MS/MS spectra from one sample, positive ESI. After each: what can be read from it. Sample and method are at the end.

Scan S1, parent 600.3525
# >30%
600.354 [precursor]; 516.311; 188.095; 564.328 [C34H39FN7+ (2 H2O lost)]; 517.314
# 10-30%
122.061; 220.040; 152.072 [C8H10NO2+]; 140.069; 582.340 [C34H41FN7O+ (H2O lost)]; 546.328 [C32H41FN5O2+ (C2H2N2 lost)]; 276.065; 565.333
# <10%
170.083 [C6H9FN5+]
C34H43FN7O2+ fits the precursor and fragments; [M+H]+ of C34H42FN7O2. Structure not assigned. Elutes at 452 s.

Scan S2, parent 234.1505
# >30%
216.138 [C14H18NO+ (H2O lost)]; 201.118; 173.084; 234.151 [precursor]; 162.055 [C9H8NO2+ (C5H12 lost)]
# 10-30%
217.147; 190.052; 215.128; 172.077 [C11H10NO+ (C3H10O lost)]; 175.078 [C11H11O2+ (C3H9N lost)]; 187.102; 197.118; 205.102; 230.151
Ion formula C14H20NO2+; adduct and structure open. Confidence 0.98. Elutes at 194 s.

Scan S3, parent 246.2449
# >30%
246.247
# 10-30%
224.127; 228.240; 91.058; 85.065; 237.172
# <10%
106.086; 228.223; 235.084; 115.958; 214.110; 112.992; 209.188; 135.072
No confident match or formula. Elutes at 284 s.

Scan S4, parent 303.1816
# >30%
203.145 [C14H19O+]; 221.156 [C14H21O2+ (CH6O4 lost)]; 115.076 [C6H11O2+]; 159.118 [C12H15+]
# 10-30%
249.150 [C15H21O3+ (3 H2O lost)]; 119.086 [C9H11+]; 204.148; 267.160 [C15H23O4+ (2 H2O lost)]; 163.114 [C11H15O+]
# <10%
161.134 [C12H17+]; 239.168 [C14H23O3+ (CH2O2 + H2O lost)]; 222.158; 231.142; 116.078
C15H27O6+; most likely C15H26O6 as [M+H]+. No structure assigned. Confidence 0.72. Elutes at 178 s.

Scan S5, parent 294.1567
# >30%
276.147 [C12H22NO6+ (H2O lost)]; 258.135 [C12H20NO5+ (2 H2O lost)]
# 10-30%
230.140 [C11H20NO4+ (CH2O2 + H2O lost)]; 159.028 [C6H7O5+]; 277.149; 294.158 [precursor]; 276.115; 86.096 [C5H12N+]; 248.157; 210.117
# <10%
132.103 [C6H14NO2+]; 166.087 [C9H12NO2+]; 212.129 [C11H18NO3+ (CH6O4 lost)]; 120.081 [C8H10N+]
C12H24NO7+; most likely C12H23NO7 as [M+H]+. No structure assigned. Confidence 0.93. Elutes at 24 s.

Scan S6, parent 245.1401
# >30%
227.129 [C12H19O4+ (H2O lost)]; 121.102 [C9H13+]; 209.119 [C12H17O3+ (2 H2O lost)]; 191.109 [C12H15O2+ (3 H2O lost)]
# 10-30%
181.124 [C11H17O2+ (CH2O2 + H2O lost)]; 163.114 [C11H15O+ (CH6O4 lost)]; 135.119 [C10H15+]
# <10%
86.096; 145.103 [C11H13+]; 122.105; 228.130; 160.135; 192.107; 119.088
C12H21O5+; most likely C12H20O5 as [M+H]+. No structure assigned. Confidence 0.96. Elutes at 161 s.

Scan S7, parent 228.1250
# >30%
182.119 [C10H16NO2+ (CH2O2 lost)]
# 10-30%
228.124 [precursor]; 183.121
# <10%
126.054; 114.053
C11H18NO4+; most likely C11H17NO4 as [M+H]+. No structure assigned. Class: Carboxylic acids and derivatives. Confidence 0.97. Elutes at 201 s.
Ranked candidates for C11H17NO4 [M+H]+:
2-(2,6-dioxopiperidin-1-yl)-4-methylpentanoic acid, CC(C)CC(C(=O)O)N1C(=O)CCCC1=O (0.14)
2-(2,6-dioxopiperidin-1-yl)-3-methylpentanoic acid, CCC(C)C(C(=O)O)N1C(=O)CCCC1=O (0.14)
2-(2,6-dioxopiperidin-1-yl)hexanoic acid, CCCCC(C(=O)O)N1C(=O)CCCC1=O (0.08)
not listed (0.64)

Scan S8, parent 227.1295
# >30%
227.129 [precursor]; 121.101 [C9H13+]; 163.112 [C11H15O+ (CH2O2 + H2O lost)]
# 10-30%
209.117 [C12H17O3+ (H2O lost)]; 191.107 [C12H15O2+ (2 H2O lost)]
# <10%
211.136; 98.982; 167.106 [C10H15O2+ (C2H4O2 lost)]; 75.026; 211.124; 182.126; 164.115; 138.088; 186.043
Ion formula C12H19O4+; adduct and structure open. Confidence 0.97. Elutes at 161 s.

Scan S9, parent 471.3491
# >30%
285.245 [C17H33O3+]; 469.325; 205.158 [C14H21O+]; 233.156 [C15H21O2+]; 159.119 [C12H15+]; 455.322 [C29H43O4+ (CH4 lost)]; 201.164 [C15H21+]; 109.103 [C8H13+]; 173.135 [C13H17+]
# 10-30%
453.351; 119.088; 215.182 [C16H23+]; 177.131; 233.194
Ion formula C30H47O4+; adduct and structure open. Confidence 0.98. Elutes at 384 s.

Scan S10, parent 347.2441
# >30%
293.213 [C18H29O3+ (3 H2O lost)]; 311.224 [C18H31O4+ (2 H2O lost)]; 275.203 [C18H27O2+ (H8O4 lost)]
# 10-30%
265.218 [C17H29O2+ (CH6O4 lost)]; 294.216; 312.228; 309.259
# <10%
257.192 [C18H25O+ (H10O5 lost)]; 345.283; 121.101 [C9H13+]; 147.121; 345.251; 95.086 [C7H11+]; 329.231 [C18H33O5+ (H2O lost)]
C18H35O6+; most likely C18H34O6 as [M+H]+. No structure assigned. Class: Fatty Acyls. Confidence 0.95. Elutes at 284 s.
Ranked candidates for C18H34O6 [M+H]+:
Phloionic acid, O=C(O)CCCCCCCC(O)C(O)CCCCCCCC(=O)O (0.46)
13-(2,3-dihydroxycyclopentyl)-6,7-dihydroxytridecanoic acid, O=C(O)CCCCC(O)C(O)CCCCCCC1CCC(O)C1O (0.03)
not listed (0.51)

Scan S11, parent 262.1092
# >30%
216.104 [C13H14NO2+ (CH2O2 lost)]
# 10-30%
262.109 [precursor]; 217.106
# <10%
156.082; 173.089; 242.120; 243.101; 198.100; 174.097; 165.072
C14H16NO4+; most likely C14H15NO4 as [M+H]+. No structure assigned. Confidence 0.93. Elutes at 214 s.

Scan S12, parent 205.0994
# >30%
188.073 [C11H10NO2+ (NH3 lost)]; 146.062 [C9H8NO+ (C2H5NO lost)]
# 10-30%
205.100 [precursor]
# <10%
144.081 [C10H10N+ (CH3NO2 lost)]; 189.075; 118.066 [C8H8N+ (C3H5NO2 lost)]; 159.093 [C10H11N2+ (CH2O2 lost)]; 143.074; 170.063; 147.064; 132.082; 130.066
Ion formula C11H13N2O2+; adduct and structure open. Class: Indoles and derivatives. Confidence 1.00. Elutes at 102 s.

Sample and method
Source: Mus musculus
Instrument: maXis
Preparation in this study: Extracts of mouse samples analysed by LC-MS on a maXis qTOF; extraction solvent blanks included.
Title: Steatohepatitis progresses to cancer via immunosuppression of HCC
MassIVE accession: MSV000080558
